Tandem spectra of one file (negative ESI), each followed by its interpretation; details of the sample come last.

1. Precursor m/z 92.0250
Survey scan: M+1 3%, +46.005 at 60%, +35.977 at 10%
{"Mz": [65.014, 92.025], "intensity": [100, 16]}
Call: Likely formula C4H3N3 ([M-H]-, ion C4H2N3-). (p = 0.99). Eluted at 401 s. Energy setting: 40.
Peak formulas, by exact mass: 65.014 = C3HN2- (HCN lost) | 92.025 = C4H2N3- (precursor)
Ranked candidates for C4H3N3 [M-H]-: 2-(aminomethylidene)propanedinitrile, N#CC(C#N)=CN (29%) | 2-aminobut-2-enedinitrile, N#CC=C(N)C#N (5%) | 1H-pyrazole-4-carbonitrile, N#Cc1cn[nH]c1 (4%) | none of these (62%)

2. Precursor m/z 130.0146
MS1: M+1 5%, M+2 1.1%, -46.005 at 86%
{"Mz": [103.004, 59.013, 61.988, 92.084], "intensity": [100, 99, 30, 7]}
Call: The ion is C4H4NO4-. (p = 0.98). Eluted at 401 s. Energy setting: 40.
Peak formulas, by exact mass: 59.013 = C2H3O2- (C2HNO2 lost) | 103.004 = C3H3O4- (HCN lost)

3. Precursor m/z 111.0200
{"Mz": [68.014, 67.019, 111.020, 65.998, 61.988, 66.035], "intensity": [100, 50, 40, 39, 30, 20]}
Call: The ion is C4H3N2O2-. (p = 0.98). Eluted at 402 s. Energy setting: 40.
Peak formulas, by exact mass: 65.998 = C3NO- (CH3NO lost) | 68.014 = C3H2NO- (HNCO lost) | 111.020 = C4H3N2O2- (precursor)

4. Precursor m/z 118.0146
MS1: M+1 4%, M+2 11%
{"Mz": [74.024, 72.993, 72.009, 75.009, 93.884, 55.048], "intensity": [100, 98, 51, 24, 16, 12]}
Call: The ion is C3H4NO4-. (p = 1.00). Eluted at 403 s. Energy setting: 40.
Peak formulas, by exact mass: 72.009 = C2H2NO2- (CH2O2 lost) | 72.993 = C2HO3- (CH3NO lost) | 74.024 = C2H4NO2- (CO2 lost) | 75.009 = C2H3O3- (HNCO lost)

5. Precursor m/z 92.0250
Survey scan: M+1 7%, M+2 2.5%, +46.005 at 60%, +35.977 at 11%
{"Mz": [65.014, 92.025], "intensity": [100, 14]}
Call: Likely formula C4H3N3 ([M-H]-, ion C4H2N3-). (p = 0.99). Eluted at 412 s. Energy setting: 40.
Peak formulas, by exact mass: 65.014 = C3HN2- (HCN lost) | 92.025 = C4H2N3- (precursor)
Ranked candidates for C4H3N3 [M-H]-: 2-(aminomethylidene)propanedinitrile, N#CC(C#N)=CN (29%) | 2-aminobut-2-enedinitrile, N#CC=C(N)C#N (5%) | 1H-pyrazole-4-carbonitrile, N#Cc1cn[nH]c1 (4%) | none of these (62%)

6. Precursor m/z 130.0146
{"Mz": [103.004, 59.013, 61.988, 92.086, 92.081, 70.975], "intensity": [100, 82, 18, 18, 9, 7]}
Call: The ion is C4H4NO4-. (p = 0.98). Eluted at 412 s. Energy setting: 40.
Peak formulas, by exact mass: 59.013 = C2H3O2- (C2HNO2 lost) | 103.004 = C3H3O4- (HCN lost)

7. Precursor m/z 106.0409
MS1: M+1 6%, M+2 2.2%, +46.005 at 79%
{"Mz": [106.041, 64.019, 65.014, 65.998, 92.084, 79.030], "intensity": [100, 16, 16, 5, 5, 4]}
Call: Likely formula C5H5N3 ([M-H]-, ion C5H4N3-). (p = 0.97). Eluted at 414 s. Energy setting: 40.
Peak formulas, by exact mass: 64.019 = C4H2N- (CH2N2 lost) | 65.014 = C3HN2- (C2H3N lost) | 79.030 = C4H3N2- (HCN lost) | 106.041 = C5H4N3- (precursor)
Ranked candidates for C5H5N3 [M-H]-: 2-(1-aminoethylidene)propanedinitrile, CC(N)=C(C#N)C#N (6%) | CC(CC#N)=NC#N (in silico) (5%) | none of these (89%)

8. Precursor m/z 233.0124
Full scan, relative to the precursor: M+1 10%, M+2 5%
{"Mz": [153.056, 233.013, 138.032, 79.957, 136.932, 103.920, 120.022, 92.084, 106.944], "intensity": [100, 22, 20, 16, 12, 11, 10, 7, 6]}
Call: Likely formula C8H10O6S ([M-H]-, ion C8H9O6S-). Likely class: Organic sulfuric acids and derivatives. (p = 0.97). Eluted at 415 s. Energy setting: 40.
Peak formulas, by exact mass: 120.022 = C7H4O2-• | 138.032 = C7H6O3-• | 153.056 = C8H9O3- (SO3 lost) | 233.013 = C8H9O6S- (precursor)
Ranked candidates for C8H10O6S [M-H]-: vanillyl alcohol 4-sulfate, COc1cc(CO)ccc1OS(=O)(=O)O (51%) | none of these (49%)

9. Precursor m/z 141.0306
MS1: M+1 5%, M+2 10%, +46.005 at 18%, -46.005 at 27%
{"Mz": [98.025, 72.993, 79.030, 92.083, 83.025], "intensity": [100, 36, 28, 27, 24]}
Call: The ion is C5H5N2O3-. (p = 0.99). Eluted at 418 s. Energy setting: 40.
Peak formulas, by exact mass: 72.993 = C2HO3- (C3H4N2 lost) | 79.030 = C4H3N2- (CH2O3 lost) | 83.025 = C3H3N2O- (C2H2O2 lost) | 98.025 = C4H4NO2- (HNCO lost)

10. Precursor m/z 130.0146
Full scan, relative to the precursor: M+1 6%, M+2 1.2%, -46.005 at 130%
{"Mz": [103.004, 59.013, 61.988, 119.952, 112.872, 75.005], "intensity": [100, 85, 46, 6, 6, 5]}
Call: The ion is C4H4NO4-. (p = 0.98). Eluted at 423 s. Energy setting: 40.
Peak formulas, by exact mass: 59.013 = C2H3O2- (C2HNO2 lost) | 103.004 = C3H3O4- (HCN lost)

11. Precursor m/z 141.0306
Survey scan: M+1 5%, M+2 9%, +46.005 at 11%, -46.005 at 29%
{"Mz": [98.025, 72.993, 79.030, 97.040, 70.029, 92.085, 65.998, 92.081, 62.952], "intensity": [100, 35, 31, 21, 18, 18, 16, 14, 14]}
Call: The ion is C5H5N2O3-. (p = 1.00). Eluted at 429 s. Energy setting: 40.
Peak formulas, by exact mass: 65.998 = C3NO- (C2H5NO2 lost) | 70.029 = C3H4NO- (C2HNO2 lost) | 72.993 = C2HO3- (C3H4N2 lost) | 79.030 = C4H3N2- (CH2O3 lost) | 97.040 = C4H5N2O- (CO2 lost) | 98.025 = C4H4NO2- (HNCO lost)

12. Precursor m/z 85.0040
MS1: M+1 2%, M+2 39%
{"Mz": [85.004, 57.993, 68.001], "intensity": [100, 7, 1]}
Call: Likely formula C2H2N2O2 ([M-H]-, ion C2HN2O2-). (p = 0.99). Eluted at 429 s. Energy setting: 40.
Peak formulas, by exact mass: 57.993 = CNO2- (HCN lost) | 85.004 = C2HN2O2- (precursor)
Ranked candidates for C2H2N2O2 [M-H]-: 1-cyano-N-hydroxyformamide, N#CC(=O)NO (50%) | Furoxan, [O-][n+]1ccno1 (7%) | none of these (43%)

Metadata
Source: Canis lupus familiaris
Acquired on: Thermo Q Exactive Orbitrap
Preparation in this study: Serum (100 µL) precipitated with 8:1:1 acetonitrile:methanol:acetone, dried, reconstituted in 0.1% formic acid; reversed-phase C18-PFP UHPLC, Q Exactive Orbitrap, positive and negative ESI separate injections.
Material: serum
This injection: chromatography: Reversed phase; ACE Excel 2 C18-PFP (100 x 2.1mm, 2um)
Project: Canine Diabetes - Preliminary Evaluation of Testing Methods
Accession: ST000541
